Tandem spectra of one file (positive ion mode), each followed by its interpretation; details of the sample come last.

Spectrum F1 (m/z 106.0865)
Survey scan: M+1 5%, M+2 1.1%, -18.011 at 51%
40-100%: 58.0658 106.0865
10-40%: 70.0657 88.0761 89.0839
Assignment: Ion C4H12NO2+, likely [M+H]+ of C4H11NO2; structure open. Estimated probability 0.99. It comes off at 9.8 min. Energy setting: 30.
Annotated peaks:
- 106.0865: precursor
- 88.0761: C4H10NO+
- 70.0657: C4H8N+
- 58.0658: C3H8N+
Candidates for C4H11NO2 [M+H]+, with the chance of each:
- Diethanolamine, OCCNCCO: 39%
- not listed: 61%

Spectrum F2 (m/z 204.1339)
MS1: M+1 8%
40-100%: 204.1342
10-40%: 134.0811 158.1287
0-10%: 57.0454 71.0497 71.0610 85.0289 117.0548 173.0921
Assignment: Ion C8H18N3O3+, likely [M+H]+ of C8H17N3O3; structure open. Estimated probability 0.98. It comes off at 9.7 min. Energy setting: 30.
Annotated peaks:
- 204.1342: precursor
- 158.1287: C7H16N3O+
- 134.0811: C5H12NO3+
- 117.0548: C5H9O3+
- 85.0289: C4H5O2+
- 71.0610: C3H7N2+
- 71.0497: C4H7O+
- 57.0454: C2H5N2+
Candidates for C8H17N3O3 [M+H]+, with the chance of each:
- CN=C(NC)NCCCC(O)C(=O)O (in silico): 22%
- not listed: 78%

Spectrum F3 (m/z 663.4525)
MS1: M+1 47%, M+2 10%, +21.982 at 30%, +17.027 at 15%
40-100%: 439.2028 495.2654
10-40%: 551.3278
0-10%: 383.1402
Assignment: C42H63O4P, seen as [M+H]+. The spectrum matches Tris(2,4-di-tert-butylphenyl)phosphate, CC(C)(C)c1cc(C(C)(C)C)ccc1OP(=O)(Oc1ccc(C(C)(C)C)cc1C(C)(C)C)Oc1ccc(C(C)(C)C)cc1C(C)(C)C (MSI level 2). It comes off at 9.7 min. Energy setting: 30.
Annotated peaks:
- 551.3278: C34H48O4P+
- 495.2654: C30H40O4P+
- 439.2028: C26H32O4P+
- 383.1402: C22H24O4P+

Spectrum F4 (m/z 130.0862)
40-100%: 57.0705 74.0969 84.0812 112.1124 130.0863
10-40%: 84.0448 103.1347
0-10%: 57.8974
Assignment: The ion is C6H12NO2+. May be an in-source fragment. Estimated probability 1.00. It comes off at 9.7 min. Energy setting: 30.
Annotated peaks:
- 130.0863: precursor
- 84.0812: C5H10N+
- 84.0448: C4H6NO+
- 74.0969: C4H12N+
- 57.0705: C4H9+

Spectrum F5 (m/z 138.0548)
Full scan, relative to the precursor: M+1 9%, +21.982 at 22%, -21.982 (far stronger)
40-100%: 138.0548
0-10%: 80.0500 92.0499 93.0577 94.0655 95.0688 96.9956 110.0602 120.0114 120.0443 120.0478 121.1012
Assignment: The ion is C7H8NO2+. Class: Pyridines and derivatives. Estimated probability 1.00. It comes off at 9.7 min. Energy setting: 30.
Annotated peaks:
- 138.0548: precursor
- 120.0443: C7H6NO+
- 110.0602: C6H8NO+
- 94.0655: C6H8N+
- 93.0577: C6H7N+•
- 92.0499: C6H6N+
- 80.0500: C5H6N+

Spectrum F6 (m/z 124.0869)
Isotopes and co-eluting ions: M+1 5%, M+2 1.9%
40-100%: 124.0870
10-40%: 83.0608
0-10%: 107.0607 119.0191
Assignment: The ion is C6H10N3+. Estimated probability 1.00. It comes off at 9.7 min. Energy setting: 30.
Annotated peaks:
- 124.0870: precursor
- 107.0607: C6H7N2+
- 83.0608: C4H7N2+

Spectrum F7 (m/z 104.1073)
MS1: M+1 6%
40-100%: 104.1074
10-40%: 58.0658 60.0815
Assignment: Choline, C[N+](C)(C)CCO; C5H14NO, [M]+. No standard was run. Estimated probability 0.93. It comes off at 9.7 min. Energy setting: 30.
Annotated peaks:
- 104.1074: precursor
- 60.0815: C3H10N+ protonated trimethylamine
- 58.0658: C3H8N+ dimethyliminium
Candidates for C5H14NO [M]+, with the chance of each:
- Choline, C[N+](C)(C)CCO: 93%
- not listed: 7%

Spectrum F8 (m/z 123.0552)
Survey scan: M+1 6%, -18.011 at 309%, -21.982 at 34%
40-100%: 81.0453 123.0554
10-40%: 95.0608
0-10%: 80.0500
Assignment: The ion is C6H7N2O+. Estimated probability 1.00. It comes off at 9.8 min. Energy setting: 30.
Annotated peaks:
- 123.0554: precursor
- 95.0608: C5H7N2+
- 81.0453: C4H5N2+
- 80.0500: C5H6N+

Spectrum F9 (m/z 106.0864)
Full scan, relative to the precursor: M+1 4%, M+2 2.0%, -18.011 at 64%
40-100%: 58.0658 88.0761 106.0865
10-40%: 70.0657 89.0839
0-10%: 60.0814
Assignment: Ion C4H12NO2+, likely [M+H]+ of C4H11NO2; structure open. Estimated probability 0.99. It comes off at 9.7 min. Energy setting: 30.
Annotated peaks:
- 106.0865: precursor
- 88.0761: C4H10NO+
- 70.0657: C4H8N+
- 60.0814: C3H10N+
- 58.0658: C3H8N+
Candidates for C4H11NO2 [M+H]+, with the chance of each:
- Diethanolamine, OCCNCCO: 39%
- not listed: 61%

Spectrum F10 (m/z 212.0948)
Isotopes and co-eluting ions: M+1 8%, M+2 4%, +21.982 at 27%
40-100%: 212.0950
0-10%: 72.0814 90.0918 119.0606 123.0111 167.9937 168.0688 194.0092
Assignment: The ion is C7H18NO4S+. Class: Organic sulfonic acids and derivatives. Estimated probability 1.00. It comes off at 9.7 min. Energy setting: 30.
Annotated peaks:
- 212.0950: precursor
- 168.0688: C5H14NO3S+
- 123.0111: C3H7O3S+
- 90.0918: C4H12NO+
- 72.0814: C4H10N+
Candidates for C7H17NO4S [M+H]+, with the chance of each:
- C[N+](C)(CCO)CCCS(=O)(=O)[O-]: 30%
- not listed: 70%

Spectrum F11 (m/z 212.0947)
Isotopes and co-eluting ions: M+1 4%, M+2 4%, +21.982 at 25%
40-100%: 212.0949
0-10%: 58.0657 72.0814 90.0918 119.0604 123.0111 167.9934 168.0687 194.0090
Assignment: The ion is C7H18NO4S+. Class: Organic sulfonic acids and derivatives. Estimated probability 1.00. It comes off at 9.7 min. Energy setting: 30.
Annotated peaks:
- 212.0949: precursor
- 168.0687: C5H14NO3S+
- 123.0111: C3H7O3S+
- 90.0918: C4H12NO+
- 72.0814: C4H10N+
- 58.0657: C3H8N+
Candidates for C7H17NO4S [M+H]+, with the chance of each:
- C[N+](C)(CCO)CCCS(=O)(=O)[O-]: 30%
- not listed: 70%

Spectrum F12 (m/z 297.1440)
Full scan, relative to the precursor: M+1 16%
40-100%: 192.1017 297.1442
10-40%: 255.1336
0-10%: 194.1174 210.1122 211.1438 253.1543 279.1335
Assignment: Ion C14H21N2O5+, likely [M+H]+ of C14H20N2O5; structure open. Estimated probability 0.86. It comes off at 9.7 min. Energy setting: 30.
Annotated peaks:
- 297.1442: precursor
- 279.1335: C14H19N2O4+
- 255.1336: C12H19N2O4+
- 253.1543: C13H21N2O3+
- 210.1122: C11H16NO3+
- 194.1174: C11H16NO2+
- 192.1017: C11H14NO2+
Candidates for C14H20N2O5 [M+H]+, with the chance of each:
- CC(=O)NC(CCCCn1cc(O)c(=O)cc1C)C(=O)O (in silico): 10%
- CC(=O)NC(CCCCn1ccc(=O)c(O)c1C)C(=O)O (in silico): 5%
- CC(=O)NC(CCCCNCC(=O)c1ccco1)C(=O)O (in silico): 3%
- not listed: 82%

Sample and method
Sample origin: Mus musculus
MS platform: Thermo Q Exactive HF-X Orbitrap
Genotype: wild type
Extract: acetonitrile/methanol/water 4/4/2
Treatment: fed (control)
Method: HILIC positive mode
Material: Liver
This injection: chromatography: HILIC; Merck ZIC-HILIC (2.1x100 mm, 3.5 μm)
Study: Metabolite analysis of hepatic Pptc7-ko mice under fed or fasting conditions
